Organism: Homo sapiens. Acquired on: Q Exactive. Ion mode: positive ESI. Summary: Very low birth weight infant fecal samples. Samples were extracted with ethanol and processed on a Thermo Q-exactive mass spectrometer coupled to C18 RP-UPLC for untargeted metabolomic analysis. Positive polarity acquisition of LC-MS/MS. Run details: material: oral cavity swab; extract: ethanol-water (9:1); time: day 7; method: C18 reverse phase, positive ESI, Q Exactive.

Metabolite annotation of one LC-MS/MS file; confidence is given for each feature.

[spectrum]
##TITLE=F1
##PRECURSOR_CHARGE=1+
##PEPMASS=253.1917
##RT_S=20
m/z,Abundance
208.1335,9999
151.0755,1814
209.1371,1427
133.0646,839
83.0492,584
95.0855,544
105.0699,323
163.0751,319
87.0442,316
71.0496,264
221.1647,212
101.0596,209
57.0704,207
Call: C14H25N2O2+; most likely C14H24N2O2 as [M+H]+. No structure assigned. Likely class: Benzene and substituted derivatives. Estimated probability 0.94.
Peak formulas, by exact mass: m/z 208.1335 C12H18NO2+ loss of C2H7N; m/z 151.0755 C9H11O2+ loss of C5H14N2; m/z 133.0646 C9H9O+ loss of C5H16N2O; m/z 95.0855 C7H11+ loss of C7H14N2O2; m/z 83.0492 C5H7O+ loss of C9H18N2O

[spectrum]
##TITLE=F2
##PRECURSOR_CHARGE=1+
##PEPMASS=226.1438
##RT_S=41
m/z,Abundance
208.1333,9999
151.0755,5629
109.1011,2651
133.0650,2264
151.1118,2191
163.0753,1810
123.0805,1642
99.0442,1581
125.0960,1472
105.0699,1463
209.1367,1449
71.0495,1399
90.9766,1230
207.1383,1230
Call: C12H20NO3+; most likely C12H19NO3 as [M+H]+. No structure assigned. Estimated probability 0.92.
Peak formulas, by exact mass: m/z 208.1333 C12H18NO2+ loss of H2O; m/z 163.0753 C10H11O2+ loss of C2H9NO; m/z 151.1118 C10H15O+ loss of C2H5NO2; m/z 151.0755 C9H11O2+ loss of C3H9NO; m/z 133.0650 C9H9O+ loss of C3H11NO2; m/z 125.0960 C8H13O+ loss of C4H7NO2; m/z 123.0805 C8H11O+ loss of C4H9NO2; m/z 109.1011 C8H13+ loss of C4H7NO3; m/z 105.0699 C8H9+ loss of C4H11NO3; m/z 99.0442 C5H7O2+ loss of C7H13NO; m/z 71.0495 C4H7O+ loss of C8H13NO2

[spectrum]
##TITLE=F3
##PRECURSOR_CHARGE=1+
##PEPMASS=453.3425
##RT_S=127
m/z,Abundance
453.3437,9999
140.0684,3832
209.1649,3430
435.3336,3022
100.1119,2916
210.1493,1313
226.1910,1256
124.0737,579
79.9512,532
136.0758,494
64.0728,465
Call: Ion formula C24H45N4O4+; adduct and structure open. Likely class: Lactams. Estimated probability 1.00.
Peak formulas, by exact mass: m/z 453.3437 C24H45N4O4+ precursor; m/z 435.3336 C24H43N4O3+ loss of H2O; m/z 226.1910 C12H24N3O+; m/z 210.1493 C12H20NO2+; m/z 209.1649 C12H21N2O+; m/z 140.0684 C5H8N4O+•; m/z 136.0758 C8H10NO+; m/z 124.0737 C5H8N4+•; m/z 100.1119 C6H14N+

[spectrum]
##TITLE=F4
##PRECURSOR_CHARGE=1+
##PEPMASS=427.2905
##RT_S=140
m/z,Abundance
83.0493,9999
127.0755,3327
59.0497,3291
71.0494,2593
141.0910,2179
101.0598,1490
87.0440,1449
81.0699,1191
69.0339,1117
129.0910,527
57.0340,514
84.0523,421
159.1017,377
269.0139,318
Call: C20H43O9+; most likely C20H42O9 as [M+H]+. No structure assigned. Likely class: Organooxygen compounds. Estimated probability 0.98.
Chance of each structure for C20H42O9 [M+H]+: CC(O)COCC(COCC(C)O)(COCC(C)O)COCC(C)OCC(C)O (0.11); CC(O)COCC(CO)(COCC(C)OCC(C)O)COCC(C)OCC(C)O (0.07); other (0.82)
Peak formulas, by exact mass: m/z 141.0910 C8H13O2+; m/z 129.0910 C7H13O2+; m/z 127.0755 C7H11O2+; m/z 101.0598 C5H9O2+; m/z 87.0440 C4H7O2+; m/z 83.0493 C5H7O+; m/z 81.0699 C6H9+; m/z 71.0494 C4H7O+; m/z 69.0339 C4H5O+; m/z 59.0497 C3H7O+; m/z 57.0340 C3H5O+

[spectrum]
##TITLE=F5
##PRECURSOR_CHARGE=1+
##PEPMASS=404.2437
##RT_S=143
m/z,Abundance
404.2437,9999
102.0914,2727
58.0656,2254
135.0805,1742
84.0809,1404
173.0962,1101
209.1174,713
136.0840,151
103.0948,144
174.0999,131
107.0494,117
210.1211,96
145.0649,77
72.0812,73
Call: C23H34NO5+; most likely C23H33NO5 as [M+H]+. No structure assigned. Likely class: Benzene and substituted derivatives. Estimated probability 1.00.
Chance of each structure for C23H33NO5 [M+H]+: CN(C)CC(O)COc1ccc(C(C)(C)c2ccc(OCC(O)CO)cc2)cc1 (in silico) (0.17); CCNCC(O)COc1ccc(C(C)(C)c2ccc(OCC(O)CO)cc2)cc1 (in silico) (0.06); other (0.77)
Peak formulas, by exact mass: m/z 404.2437 C23H34NO5+ precursor; m/z 209.1174 C12H17O3+ loss of C11H17NO2; m/z 173.0962 C12H13O+; m/z 135.0805 C9H11O+; m/z 107.0494 C7H7O+; m/z 102.0914 C5H12NO+; m/z 84.0809 C5H10N+; m/z 58.0656 C3H8N+

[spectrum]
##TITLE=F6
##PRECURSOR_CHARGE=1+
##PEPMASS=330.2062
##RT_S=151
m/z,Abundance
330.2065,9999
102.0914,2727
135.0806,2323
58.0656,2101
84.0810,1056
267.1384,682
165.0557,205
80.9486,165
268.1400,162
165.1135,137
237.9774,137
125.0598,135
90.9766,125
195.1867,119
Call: C20H28NO3+; most likely C20H27NO3 as [M+H]+. No structure assigned. Likely class: Benzene and substituted derivatives. Estimated probability 0.98.
Chance of each structure for C20H27NO3 [M+H]+: CN(C)CC(O)COc1ccc(C(C)(C)c2ccc(O)cc2)cc1 (0.48); COc1cccc(CCc2ccccc2OCC(O)CN(C)C)c1 (0.20); other (0.32)
Peak formulas, by exact mass: m/z 330.2065 C20H28NO3+ precursor; m/z 267.1384 C18H19O2+ loss of C2H9NO; m/z 165.0557 C9H9O3+ loss of C11H19N; m/z 135.0806 C9H11O+ loss of C11H17NO2; m/z 125.0598 C7H9O2+; m/z 102.0914 C5H12NO+; m/z 84.0810 C5H10N+; m/z 58.0656 C3H8N+

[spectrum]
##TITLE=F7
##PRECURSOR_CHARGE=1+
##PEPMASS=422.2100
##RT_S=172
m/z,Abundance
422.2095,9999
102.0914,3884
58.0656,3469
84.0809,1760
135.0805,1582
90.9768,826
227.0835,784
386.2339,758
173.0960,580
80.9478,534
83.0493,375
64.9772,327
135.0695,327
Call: C23H33ClNO4+; most likely C23H32ClNO4 as [M+H]+. No structure assigned. Likely class: Benzene and substituted derivatives. Estimated probability 0.94.
Chance of each structure for C23H32ClNO4 [M+H]+: CN(C)CC(O)COc1ccc(C(C)(C)c2ccc(OCC(O)CCl)cc2)cc1 (in silico) (0.12); CCNCC(O)COc1ccc(C(C)(C)c2ccc(OCC(O)CCl)cc2)cc1 (in silico) (0.07); other (0.81)
Peak formulas, by exact mass: m/z 422.2095 C23H33ClNO4+ precursor; m/z 386.2339 C23H32NO4+ loss of HCl; m/z 227.0835 C12H16ClO2+ loss of C11H17NO2; m/z 173.0960 C12H13O+; m/z 135.0805 C9H11O+; m/z 102.0914 C5H12NO+; m/z 84.0809 C5H10N+; m/z 83.0493 C5H7O+; m/z 58.0656 C3H8N+

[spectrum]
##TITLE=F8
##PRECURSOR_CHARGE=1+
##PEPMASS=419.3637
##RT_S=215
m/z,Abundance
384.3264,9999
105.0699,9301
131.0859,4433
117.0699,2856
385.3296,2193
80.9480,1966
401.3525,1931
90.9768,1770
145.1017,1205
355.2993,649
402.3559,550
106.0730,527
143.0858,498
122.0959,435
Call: Ion formula C26H47N2O2+; adduct and structure open. Estimated probability 0.99.
Peak formulas, by exact mass: m/z 401.3525 C26H45N2O+ loss of H2O; m/z 384.3264 C26H42NO+ loss of H2O + NH3; m/z 355.2993 C25H39O+ loss of CH8N2O; m/z 145.1017 C11H13+; m/z 143.0858 C11H11+; m/z 131.0859 C10H11+; m/z 122.0959 C8H12N+; m/z 117.0699 C9H9+; m/z 105.0699 C8H9+

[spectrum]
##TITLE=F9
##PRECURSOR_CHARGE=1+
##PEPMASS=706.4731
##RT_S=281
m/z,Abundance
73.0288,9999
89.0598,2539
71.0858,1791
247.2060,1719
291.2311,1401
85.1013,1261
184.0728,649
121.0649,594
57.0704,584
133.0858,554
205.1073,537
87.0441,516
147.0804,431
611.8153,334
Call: C36H68NO12+; most likely C36H64O12 as [M+NH4]+. No structure assigned. Estimated probability 0.91.
Chance of each structure for C36H64O12 [M+NH4]+: CCCCCCCCCc1ccc(OCCOCCOCCOCCOCCOCCOCCOCCOCCOCCOC=O)cc1 (in silico) (0.15); CCCCCCCCCc1ccc(OCCOCCOCCOCCOCCOCCOCCOCCOCCOCC(=O)OC)cc1 (0.08); CCCCCCCCCc1ccc(OCCOCCOCCOCCOCCOCCOCCOCCOCCOCCC(=O)O)cc1 (0.07); other (0.70)
Peak formulas, by exact mass: m/z 291.2311 C19H31O2+; m/z 247.2060 C17H27O+; m/z 205.1073 C9H17O5+; m/z 147.0804 C10H11O+; m/z 133.0858 C6H13O3+; m/z 121.0649 C8H9O+; m/z 89.0598 C4H9O2+; m/z 87.0441 C4H7O2+; m/z 85.1013 C6H13+; m/z 73.0288 C3H5O2+; m/z 71.0858 C5H11+; m/z 57.0704 C4H9+
